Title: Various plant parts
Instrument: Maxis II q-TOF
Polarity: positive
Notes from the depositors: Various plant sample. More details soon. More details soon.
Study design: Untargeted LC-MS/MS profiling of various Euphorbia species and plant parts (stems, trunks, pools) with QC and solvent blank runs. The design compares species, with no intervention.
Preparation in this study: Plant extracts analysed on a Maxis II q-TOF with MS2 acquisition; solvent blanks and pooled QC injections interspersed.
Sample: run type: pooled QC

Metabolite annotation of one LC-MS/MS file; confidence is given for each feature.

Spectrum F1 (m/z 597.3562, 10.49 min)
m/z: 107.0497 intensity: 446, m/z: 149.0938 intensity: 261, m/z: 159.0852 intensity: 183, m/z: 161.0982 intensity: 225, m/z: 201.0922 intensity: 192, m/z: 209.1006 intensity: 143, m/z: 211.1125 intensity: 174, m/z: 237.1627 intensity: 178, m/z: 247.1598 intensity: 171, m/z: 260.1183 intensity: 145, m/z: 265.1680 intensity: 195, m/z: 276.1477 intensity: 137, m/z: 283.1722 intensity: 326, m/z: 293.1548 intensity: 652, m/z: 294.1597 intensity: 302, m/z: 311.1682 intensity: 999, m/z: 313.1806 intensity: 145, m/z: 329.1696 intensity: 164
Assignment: No annotation.

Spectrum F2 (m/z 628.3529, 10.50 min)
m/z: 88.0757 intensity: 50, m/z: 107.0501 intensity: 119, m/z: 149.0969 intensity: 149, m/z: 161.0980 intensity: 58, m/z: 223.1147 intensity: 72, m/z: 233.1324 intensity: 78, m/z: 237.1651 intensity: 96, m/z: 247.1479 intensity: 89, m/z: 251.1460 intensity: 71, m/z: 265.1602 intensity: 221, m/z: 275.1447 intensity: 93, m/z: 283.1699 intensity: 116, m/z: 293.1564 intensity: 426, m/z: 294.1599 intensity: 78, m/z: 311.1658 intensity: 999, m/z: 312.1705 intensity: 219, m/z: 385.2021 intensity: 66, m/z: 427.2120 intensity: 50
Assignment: Fragment formulas: 265.1602 C19H21O+, 149.0969 C10H13O+. Ion formula C35H50NO9+; adduct and structure open. Likely class: Prenol lipids.

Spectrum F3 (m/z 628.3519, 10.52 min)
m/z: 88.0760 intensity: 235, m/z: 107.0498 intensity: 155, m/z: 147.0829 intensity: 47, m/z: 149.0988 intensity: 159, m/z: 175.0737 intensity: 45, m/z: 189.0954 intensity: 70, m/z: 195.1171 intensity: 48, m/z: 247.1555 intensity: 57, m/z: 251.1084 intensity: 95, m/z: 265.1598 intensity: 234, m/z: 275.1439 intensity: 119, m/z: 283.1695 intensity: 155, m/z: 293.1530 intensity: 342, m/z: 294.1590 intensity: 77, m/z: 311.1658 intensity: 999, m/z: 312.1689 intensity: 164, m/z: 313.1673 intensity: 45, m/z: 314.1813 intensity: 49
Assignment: Ion formula C35H50NO9+; adduct and structure open. Likely class: Prenol lipids.

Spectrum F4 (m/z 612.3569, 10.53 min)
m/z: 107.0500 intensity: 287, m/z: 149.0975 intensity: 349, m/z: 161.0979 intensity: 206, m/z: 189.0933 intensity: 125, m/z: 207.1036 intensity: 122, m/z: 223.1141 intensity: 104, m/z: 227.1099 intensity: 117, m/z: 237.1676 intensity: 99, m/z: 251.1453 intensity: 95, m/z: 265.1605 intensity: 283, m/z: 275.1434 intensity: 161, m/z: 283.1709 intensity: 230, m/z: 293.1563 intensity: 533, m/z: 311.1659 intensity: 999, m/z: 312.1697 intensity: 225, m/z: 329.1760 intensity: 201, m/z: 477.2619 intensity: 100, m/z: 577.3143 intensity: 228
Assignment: Peaks explained: 577.3143 C35H45O7+, 329.1760 C20H25O4+, 283.1709 C19H23O2+, 265.1605 C19H21O+, 149.0975 C10H13O+, 107.0500 C7H7O+. Ion formula C35H50NO8+; adduct and structure open. Likely class: Prenol lipids.

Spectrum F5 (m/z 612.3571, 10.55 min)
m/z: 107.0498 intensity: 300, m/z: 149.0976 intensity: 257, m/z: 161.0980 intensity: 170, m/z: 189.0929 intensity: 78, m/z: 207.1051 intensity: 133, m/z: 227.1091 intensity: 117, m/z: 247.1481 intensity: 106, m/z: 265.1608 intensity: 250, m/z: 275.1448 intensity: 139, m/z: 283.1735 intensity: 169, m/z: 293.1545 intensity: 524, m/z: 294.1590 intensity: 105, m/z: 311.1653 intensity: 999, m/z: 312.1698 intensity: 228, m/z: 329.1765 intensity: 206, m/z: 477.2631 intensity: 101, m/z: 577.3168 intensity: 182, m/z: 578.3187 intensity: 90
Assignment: Ion formula C35H50NO8+; adduct and structure open. Likely class: Prenol lipids.

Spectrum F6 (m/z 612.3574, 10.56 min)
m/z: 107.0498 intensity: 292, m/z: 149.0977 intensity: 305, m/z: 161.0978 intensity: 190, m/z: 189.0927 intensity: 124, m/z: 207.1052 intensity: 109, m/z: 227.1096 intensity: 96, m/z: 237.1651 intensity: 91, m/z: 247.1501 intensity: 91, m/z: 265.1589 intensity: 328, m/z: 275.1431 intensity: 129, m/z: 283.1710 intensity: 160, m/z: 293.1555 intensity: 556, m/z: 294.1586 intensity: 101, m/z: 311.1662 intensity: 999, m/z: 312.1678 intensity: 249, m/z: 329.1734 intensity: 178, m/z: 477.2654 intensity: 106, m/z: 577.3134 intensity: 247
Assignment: Fragment formulas: 265.1589 C19H21O+, 149.0977 C10H13O+. Ion formula C35H50NO8+; adduct and structure open. Likely class: Prenol lipids.

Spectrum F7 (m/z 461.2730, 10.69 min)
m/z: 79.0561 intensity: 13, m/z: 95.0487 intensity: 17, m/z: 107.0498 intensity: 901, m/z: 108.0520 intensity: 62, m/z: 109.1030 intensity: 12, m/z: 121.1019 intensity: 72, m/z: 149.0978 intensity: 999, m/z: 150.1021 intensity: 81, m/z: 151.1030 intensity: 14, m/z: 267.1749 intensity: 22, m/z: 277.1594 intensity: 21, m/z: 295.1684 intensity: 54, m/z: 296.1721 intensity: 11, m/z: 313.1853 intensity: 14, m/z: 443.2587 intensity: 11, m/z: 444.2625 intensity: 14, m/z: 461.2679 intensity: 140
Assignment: No annotation.

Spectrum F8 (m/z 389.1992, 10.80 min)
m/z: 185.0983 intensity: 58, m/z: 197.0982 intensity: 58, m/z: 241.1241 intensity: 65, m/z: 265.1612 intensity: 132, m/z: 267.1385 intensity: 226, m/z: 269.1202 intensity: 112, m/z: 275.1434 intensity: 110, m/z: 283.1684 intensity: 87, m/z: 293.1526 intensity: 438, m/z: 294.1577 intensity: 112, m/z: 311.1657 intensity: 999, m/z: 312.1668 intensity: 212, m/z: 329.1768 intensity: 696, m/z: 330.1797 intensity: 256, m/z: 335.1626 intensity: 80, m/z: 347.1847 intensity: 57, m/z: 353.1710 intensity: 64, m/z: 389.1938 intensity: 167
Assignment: Main product ions: 329.1768 C20H25O4+, 311.1657 C20H23O3+, 293.1526 C20H21O2+, 267.1385 C18H19O2+. C22H29O6+; most likely C22H28O6 as [M+H]+. No structure assigned. Likely class: Prenol lipids.

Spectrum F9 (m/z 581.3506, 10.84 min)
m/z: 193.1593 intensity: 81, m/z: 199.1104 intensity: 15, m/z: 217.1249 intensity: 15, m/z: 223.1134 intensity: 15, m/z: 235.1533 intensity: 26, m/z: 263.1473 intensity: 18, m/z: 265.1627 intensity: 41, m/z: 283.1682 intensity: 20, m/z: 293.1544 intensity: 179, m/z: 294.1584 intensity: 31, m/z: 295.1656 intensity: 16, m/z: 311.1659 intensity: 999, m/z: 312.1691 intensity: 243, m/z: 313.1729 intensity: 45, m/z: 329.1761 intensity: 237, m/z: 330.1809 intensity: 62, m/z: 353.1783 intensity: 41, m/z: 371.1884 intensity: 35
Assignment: Fragments: 329.1761 C20H25O4+, 311.1659 C20H23O3+, 293.1544 C20H21O2+, 193.1593 C13H21O+. Ion formula C35H49O7+; adduct and structure open.

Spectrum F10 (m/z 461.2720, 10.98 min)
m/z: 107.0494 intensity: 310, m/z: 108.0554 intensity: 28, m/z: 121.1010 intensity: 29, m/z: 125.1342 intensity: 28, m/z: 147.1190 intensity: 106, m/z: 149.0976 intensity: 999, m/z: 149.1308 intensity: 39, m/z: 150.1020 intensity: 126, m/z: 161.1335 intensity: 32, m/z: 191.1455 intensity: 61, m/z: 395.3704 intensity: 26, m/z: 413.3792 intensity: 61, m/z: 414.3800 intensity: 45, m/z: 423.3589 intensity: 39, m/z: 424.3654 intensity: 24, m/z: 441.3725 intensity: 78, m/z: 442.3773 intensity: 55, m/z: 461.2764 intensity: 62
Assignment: Not annotated.

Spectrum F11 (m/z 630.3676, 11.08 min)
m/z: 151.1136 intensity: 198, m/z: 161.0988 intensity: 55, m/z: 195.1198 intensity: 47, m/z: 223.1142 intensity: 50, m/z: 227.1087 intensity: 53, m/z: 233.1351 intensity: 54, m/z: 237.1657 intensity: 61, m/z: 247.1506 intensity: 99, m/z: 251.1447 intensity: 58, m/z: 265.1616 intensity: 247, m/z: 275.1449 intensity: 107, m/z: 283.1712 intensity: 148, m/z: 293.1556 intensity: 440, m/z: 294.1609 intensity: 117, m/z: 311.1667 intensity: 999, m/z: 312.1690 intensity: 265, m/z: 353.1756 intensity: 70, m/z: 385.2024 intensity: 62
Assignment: Main product ions: 275.1449 C20H19O+, 265.1616 C12H25O6+. Ion formula C35H52NO9+; adduct and structure open. Likely class: Prenol lipids.

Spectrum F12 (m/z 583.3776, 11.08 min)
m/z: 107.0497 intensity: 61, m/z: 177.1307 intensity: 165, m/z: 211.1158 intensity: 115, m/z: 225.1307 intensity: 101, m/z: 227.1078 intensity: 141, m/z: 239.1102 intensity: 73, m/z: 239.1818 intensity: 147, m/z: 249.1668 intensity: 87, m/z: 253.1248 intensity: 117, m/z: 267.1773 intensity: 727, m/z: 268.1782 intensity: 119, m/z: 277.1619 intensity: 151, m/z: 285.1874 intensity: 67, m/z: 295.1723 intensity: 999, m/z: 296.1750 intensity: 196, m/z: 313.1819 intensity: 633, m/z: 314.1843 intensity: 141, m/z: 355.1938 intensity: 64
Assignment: Not annotated.

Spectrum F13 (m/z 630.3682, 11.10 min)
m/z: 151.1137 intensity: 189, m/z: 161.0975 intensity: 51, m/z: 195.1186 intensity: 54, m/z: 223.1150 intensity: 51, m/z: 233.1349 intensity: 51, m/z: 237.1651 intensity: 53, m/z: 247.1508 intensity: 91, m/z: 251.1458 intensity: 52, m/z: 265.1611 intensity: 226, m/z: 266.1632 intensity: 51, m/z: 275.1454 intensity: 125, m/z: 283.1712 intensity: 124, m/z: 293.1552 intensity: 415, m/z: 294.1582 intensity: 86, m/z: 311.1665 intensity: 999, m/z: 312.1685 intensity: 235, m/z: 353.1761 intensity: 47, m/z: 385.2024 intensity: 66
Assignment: Fragments: 385.2024 C23H29O5+, 293.1552 C20H21O2+, 247.1508 C12H23O5+. Ion formula C35H52NO9+; adduct and structure open. Likely class: Prenol lipids.

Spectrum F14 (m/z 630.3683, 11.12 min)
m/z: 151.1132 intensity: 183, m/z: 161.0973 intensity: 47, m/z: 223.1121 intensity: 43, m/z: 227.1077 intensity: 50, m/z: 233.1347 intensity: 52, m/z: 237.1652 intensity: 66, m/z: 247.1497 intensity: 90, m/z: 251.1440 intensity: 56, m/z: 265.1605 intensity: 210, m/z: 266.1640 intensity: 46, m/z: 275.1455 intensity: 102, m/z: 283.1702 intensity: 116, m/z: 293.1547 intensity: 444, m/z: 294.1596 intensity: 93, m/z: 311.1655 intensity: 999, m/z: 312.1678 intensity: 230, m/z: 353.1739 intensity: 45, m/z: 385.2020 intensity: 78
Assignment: Peaks explained: 311.1655 C20H23O3+, 293.1547 C20H21O2+. C35H52NO9+; most likely C35H48O9 as [M+NH4]+. No structure assigned. Likely class: Prenol lipids.

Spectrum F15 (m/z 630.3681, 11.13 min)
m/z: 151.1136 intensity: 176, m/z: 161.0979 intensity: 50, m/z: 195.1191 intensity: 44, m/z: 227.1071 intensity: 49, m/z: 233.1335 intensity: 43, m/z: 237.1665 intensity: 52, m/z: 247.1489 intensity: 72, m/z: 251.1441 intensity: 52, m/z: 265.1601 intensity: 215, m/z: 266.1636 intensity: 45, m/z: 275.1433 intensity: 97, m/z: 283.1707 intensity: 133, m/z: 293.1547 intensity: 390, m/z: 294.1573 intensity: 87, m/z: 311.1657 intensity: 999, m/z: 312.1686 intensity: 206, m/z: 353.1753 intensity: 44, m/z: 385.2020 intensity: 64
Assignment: C35H52NO9+; most likely C35H48O9 as [M+NH4]+. No structure assigned. Likely class: Prenol lipids.

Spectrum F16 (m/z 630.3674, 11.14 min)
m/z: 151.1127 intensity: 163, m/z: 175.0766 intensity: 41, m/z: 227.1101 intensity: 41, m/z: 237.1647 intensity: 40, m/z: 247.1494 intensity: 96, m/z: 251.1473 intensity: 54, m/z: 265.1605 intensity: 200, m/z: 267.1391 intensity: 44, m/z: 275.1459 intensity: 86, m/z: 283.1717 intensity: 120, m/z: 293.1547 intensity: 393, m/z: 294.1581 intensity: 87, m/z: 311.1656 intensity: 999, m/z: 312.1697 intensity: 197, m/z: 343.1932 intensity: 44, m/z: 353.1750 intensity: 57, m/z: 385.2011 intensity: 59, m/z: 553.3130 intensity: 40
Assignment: C35H52NO9+; most likely C35H48O9 as [M+NH4]+. No structure assigned. Likely class: Prenol lipids.

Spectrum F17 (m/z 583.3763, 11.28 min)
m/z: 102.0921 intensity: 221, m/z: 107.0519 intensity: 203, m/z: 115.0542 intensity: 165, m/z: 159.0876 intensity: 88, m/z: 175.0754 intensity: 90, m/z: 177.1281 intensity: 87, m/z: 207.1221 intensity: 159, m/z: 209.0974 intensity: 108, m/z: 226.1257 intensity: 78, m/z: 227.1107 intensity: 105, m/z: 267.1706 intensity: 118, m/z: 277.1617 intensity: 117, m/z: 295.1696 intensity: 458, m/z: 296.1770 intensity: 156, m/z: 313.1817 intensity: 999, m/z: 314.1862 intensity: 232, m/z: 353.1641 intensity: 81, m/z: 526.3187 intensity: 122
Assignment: Unassigned.

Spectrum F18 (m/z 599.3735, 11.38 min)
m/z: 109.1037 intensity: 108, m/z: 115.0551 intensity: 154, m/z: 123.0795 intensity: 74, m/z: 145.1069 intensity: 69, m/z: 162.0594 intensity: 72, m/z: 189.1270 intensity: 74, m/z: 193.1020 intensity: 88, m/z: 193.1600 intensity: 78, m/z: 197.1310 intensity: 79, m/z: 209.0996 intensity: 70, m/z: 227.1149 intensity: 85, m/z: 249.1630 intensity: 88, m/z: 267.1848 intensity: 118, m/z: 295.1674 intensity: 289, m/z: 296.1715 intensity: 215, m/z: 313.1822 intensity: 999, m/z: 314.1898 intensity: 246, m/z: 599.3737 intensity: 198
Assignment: Unknown.

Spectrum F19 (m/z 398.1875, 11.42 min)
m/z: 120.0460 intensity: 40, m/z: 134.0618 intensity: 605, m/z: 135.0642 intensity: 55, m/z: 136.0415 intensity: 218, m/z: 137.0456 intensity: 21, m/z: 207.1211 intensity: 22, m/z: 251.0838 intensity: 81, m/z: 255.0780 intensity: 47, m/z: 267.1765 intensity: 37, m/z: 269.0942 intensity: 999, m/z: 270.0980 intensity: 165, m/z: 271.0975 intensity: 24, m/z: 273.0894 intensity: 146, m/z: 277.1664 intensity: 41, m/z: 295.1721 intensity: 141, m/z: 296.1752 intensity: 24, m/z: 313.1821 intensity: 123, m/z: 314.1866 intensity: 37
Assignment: Unknown.

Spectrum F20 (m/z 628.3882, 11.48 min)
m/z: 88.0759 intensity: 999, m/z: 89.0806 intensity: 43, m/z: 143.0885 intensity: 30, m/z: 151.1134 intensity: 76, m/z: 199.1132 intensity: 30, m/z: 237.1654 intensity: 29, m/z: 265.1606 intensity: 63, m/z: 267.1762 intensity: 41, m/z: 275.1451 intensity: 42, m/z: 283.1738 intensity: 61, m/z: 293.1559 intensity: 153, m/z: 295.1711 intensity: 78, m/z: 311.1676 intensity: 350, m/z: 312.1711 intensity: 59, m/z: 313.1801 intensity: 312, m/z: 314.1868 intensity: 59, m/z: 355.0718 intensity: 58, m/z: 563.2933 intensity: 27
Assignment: Unknown.

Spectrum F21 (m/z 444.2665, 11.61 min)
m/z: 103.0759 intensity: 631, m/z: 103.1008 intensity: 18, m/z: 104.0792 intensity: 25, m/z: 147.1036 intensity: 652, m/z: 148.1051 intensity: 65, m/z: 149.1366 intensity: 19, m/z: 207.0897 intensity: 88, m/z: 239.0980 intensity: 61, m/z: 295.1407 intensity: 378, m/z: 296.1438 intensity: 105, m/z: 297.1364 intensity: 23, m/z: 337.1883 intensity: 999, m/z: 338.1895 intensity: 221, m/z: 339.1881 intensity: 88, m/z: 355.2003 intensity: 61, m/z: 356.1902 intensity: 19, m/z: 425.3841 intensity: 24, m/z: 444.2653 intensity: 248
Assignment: No annotation.

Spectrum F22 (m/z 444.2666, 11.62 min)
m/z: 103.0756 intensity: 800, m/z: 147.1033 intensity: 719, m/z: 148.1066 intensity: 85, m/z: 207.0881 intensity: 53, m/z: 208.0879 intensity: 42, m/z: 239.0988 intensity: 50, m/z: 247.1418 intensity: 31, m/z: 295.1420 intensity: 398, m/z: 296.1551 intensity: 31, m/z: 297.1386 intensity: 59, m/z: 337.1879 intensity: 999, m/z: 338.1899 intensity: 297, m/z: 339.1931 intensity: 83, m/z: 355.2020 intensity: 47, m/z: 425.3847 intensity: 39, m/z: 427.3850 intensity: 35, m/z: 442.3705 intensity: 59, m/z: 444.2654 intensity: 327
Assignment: No confident match or formula.

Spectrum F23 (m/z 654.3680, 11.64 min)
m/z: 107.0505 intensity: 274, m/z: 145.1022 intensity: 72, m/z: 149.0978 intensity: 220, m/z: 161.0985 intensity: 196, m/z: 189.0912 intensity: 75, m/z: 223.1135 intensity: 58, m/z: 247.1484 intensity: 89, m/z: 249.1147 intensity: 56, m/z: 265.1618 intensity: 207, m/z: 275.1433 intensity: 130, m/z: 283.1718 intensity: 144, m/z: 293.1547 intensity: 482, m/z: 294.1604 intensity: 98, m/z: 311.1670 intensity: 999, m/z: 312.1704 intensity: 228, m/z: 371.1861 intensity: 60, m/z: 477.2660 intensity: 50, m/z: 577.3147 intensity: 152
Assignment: C37H52NO9+; most likely C37H48O9 as [M+NH4]+. No structure assigned. Likely class: Prenol lipids.

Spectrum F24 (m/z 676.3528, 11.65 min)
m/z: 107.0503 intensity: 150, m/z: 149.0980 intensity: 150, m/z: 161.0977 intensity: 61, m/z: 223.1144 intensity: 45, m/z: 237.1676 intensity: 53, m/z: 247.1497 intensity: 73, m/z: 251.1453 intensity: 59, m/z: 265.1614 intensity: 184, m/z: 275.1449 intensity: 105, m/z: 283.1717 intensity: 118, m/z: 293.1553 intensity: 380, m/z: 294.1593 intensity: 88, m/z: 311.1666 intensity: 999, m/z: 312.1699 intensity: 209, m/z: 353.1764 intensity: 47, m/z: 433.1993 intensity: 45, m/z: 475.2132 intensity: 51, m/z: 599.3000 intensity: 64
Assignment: Assigned ions: 293.1553 C20H21O2+, 275.1449 C20H19O+, 265.1614 C12H25O6+, 107.0503 C7H7O+. Ion formula C39H50NO9+; adduct and structure open. Likely class: Prenol lipids.

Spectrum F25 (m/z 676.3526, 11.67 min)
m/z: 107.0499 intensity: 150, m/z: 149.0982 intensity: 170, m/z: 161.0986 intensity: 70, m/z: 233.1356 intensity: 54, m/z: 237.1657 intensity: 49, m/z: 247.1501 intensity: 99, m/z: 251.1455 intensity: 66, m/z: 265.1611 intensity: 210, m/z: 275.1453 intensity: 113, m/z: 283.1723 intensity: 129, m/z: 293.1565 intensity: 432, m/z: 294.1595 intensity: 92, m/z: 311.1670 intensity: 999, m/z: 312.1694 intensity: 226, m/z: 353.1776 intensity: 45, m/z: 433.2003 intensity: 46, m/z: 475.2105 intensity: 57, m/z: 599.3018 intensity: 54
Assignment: Fragment formulas: 475.2105 C29H31O6+, 293.1565 C13H25O7+, 283.1723 C12H27O7+, 247.1501 C19H19+, 233.1356 C11H21O5+, 107.0499 C7H7O+. C39H50NO9+; most likely C39H46O9 as [M+NH4]+. No structure assigned. Likely class: Prenol lipids.

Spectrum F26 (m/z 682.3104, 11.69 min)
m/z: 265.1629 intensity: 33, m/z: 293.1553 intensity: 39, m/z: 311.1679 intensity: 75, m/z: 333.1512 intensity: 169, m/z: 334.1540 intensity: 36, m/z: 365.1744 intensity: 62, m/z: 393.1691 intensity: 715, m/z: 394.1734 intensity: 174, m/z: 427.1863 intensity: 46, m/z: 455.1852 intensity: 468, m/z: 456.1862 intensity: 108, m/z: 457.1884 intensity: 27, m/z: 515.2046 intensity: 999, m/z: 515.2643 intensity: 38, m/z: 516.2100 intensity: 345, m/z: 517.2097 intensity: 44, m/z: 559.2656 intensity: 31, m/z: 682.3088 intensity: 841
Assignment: No annotation.

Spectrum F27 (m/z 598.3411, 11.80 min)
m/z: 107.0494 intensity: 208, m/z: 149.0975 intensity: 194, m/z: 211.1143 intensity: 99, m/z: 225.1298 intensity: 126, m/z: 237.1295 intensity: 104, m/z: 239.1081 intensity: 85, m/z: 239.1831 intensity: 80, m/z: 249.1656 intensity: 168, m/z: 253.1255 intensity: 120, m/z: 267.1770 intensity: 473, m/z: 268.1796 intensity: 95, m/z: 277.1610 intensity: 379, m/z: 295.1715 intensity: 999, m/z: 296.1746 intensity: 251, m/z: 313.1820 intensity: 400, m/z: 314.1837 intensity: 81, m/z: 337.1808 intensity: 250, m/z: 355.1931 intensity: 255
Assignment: Ion formula C34H48NO8+; adduct and structure open. Likely class: Prenol lipids.

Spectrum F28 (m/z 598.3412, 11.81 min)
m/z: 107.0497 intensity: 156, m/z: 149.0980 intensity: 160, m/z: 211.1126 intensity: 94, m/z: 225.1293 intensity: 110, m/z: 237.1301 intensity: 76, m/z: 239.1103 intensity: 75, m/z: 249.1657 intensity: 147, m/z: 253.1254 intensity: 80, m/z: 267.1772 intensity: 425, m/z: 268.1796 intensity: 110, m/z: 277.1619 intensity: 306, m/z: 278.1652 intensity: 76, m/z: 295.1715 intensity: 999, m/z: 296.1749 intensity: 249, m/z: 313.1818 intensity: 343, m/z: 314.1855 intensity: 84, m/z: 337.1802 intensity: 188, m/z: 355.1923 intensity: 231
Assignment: Ion formula C34H48NO8+; adduct and structure open. Likely class: Prenol lipids.

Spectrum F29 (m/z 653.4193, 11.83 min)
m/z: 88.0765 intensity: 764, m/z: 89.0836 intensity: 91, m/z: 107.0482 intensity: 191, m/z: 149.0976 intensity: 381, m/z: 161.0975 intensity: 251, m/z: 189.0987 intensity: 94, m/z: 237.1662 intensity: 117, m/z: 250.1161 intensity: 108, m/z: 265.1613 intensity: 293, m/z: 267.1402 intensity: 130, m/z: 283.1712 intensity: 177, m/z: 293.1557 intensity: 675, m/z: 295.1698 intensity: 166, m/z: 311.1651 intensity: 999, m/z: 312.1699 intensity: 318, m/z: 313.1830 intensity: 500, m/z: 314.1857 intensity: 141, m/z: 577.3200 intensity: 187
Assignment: Unknown.
